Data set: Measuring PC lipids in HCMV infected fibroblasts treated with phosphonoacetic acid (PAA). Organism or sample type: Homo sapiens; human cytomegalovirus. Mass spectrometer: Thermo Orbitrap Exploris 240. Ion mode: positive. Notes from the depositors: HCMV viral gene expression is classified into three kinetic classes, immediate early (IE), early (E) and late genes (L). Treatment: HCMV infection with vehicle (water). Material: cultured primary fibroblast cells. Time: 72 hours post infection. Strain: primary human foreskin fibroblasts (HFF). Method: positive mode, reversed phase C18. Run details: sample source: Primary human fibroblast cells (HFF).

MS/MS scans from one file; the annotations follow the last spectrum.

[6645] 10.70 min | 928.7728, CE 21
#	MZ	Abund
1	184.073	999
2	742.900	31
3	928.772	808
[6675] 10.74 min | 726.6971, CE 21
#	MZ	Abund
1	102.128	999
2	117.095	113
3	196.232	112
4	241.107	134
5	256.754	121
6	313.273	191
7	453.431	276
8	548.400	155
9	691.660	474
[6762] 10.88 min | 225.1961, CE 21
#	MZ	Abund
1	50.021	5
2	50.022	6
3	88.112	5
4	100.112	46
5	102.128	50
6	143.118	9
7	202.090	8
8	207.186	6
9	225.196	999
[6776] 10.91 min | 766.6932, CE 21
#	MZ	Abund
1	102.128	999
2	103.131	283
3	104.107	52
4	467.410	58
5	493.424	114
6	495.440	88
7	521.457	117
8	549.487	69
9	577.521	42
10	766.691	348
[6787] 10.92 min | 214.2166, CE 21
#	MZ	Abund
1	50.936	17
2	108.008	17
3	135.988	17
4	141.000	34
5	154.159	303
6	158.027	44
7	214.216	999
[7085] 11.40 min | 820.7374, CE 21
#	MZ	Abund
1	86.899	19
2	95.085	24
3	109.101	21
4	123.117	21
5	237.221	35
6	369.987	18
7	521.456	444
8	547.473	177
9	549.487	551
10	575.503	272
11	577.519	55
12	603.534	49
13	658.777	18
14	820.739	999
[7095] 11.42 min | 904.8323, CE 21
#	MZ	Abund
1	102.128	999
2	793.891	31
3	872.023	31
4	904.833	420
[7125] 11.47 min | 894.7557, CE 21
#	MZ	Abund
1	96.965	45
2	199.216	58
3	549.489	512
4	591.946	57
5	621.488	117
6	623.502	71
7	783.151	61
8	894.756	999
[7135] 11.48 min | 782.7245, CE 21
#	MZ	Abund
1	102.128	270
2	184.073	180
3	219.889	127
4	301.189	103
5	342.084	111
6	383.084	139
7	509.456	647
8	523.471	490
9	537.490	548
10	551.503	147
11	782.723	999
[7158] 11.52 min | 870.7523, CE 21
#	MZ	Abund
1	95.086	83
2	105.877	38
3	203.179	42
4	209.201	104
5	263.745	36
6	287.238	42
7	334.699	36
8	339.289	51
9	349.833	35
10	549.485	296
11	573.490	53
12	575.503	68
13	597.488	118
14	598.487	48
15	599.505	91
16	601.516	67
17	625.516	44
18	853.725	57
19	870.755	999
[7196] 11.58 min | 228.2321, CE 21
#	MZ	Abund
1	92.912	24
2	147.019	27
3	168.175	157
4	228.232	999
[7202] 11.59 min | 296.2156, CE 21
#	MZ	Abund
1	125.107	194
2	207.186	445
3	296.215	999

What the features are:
6645 (928.7728): Lipid: PC 46:1 (C54H106NO8P, [M+H]+).
Fragment ions: 184.073: C5H15NO4P+; 928.772: C54H107NO8P+ (precursor)
6675 (726.6971): Composition C45H92NO5+; not identified further. Class: Glycerolipids.
Fragment ions: 313.273: C19H37O3+; 453.431: C29H57O3+; 691.660: C45H87O4+ (loss of H2O + NH3)
6762 (225.1961): Composition C13H25N2O+; not identified further.
Fragment ions: 88.112: C5H14N+; 100.112: C6H14N+; 102.128: C6H16N+; 143.118: C7H15N2O+ (loss of C6H10); 207.186: C13H23N2+ (loss of H2O); 225.196: C13H25N2O+ (precursor)
6776 (766.6932): Composition C47H92NO6+; not identified further. Class: Glycerolipids.
Fragment ions: 467.410: C29H55O4+; 493.424: C31H57O4+; 495.440: C31H59O4+; 521.457: C33H61O4+; 549.487: C35H65O4+; 766.691: C47H92NO6+ (precursor)
6787 (214.2166): C13H28NO+; most likely C13H27NO as [M+H]+. No structure assigned.
Fragment ions: 154.159: C10H20N+ (loss of C3H8O); 214.216: C13H28NO+ (precursor)
7085 (820.7374): [M+NH4]+ of TG 48:2, C51H94O6 (rule-based lipid annotation).
Fragment ions: 95.085: C7H11+; 237.221: C16H29O+; 521.456: C33H61O4+; 547.473: C35H63O4+; 549.487: C35H65O4+; 575.503: C37H67O4+; 577.519: C37H69O4+; 603.534: C39H71O4+; 820.739: C51H98NO6+ (precursor)
7095 (904.8323): Composition C57H110NO6+; not identified further.
7125 (894.7557): [M+NH4]+ of TG 54:7, C57H96O6 (rule-based lipid annotation).
Fragment ions: 549.489: C35H65O4+; 621.488: C41H65O4+; 623.502: C41H67O4+; 894.756: C57H100NO6+ (precursor)
7135 (782.7245): Composition C48H96NO6+; not identified further. Class: Glycerolipids.
Fragment ions: 184.073: C9H12O4+•; 509.456: C32H61O4+; 523.471: C33H63O4+; 551.503: C35H67O4+; 782.723: C48H96NO6+ (precursor)
7158 (870.7523): [M+NH4]+ of TG 52:5, C55H96O6 (rule-based lipid annotation).
Fragment ions: 95.086: C7H11+; 203.179: C15H23+; 339.289: C21H39O3+; 575.503: C37H67O4+; 597.488: C39H65O4+; 599.505: C39H67O4+; 870.755: C55H100NO6+ (precursor)
7196 (228.2321): Composition C14H30NO+; not identified further.
Fragment ions: 168.175: C11H22N+ (loss of C3H8O); 228.232: C14H30NO+ (precursor)
7202 (296.2156): Formula C16H29N3S ([M+H]+), rings plus double bonds: 4. No structure assigned.
Fragment ions: 125.107: C7H13N2+; 207.186: C13H23N2+ (loss of C3H7NS); 296.215: C16H30N3S+ (precursor)
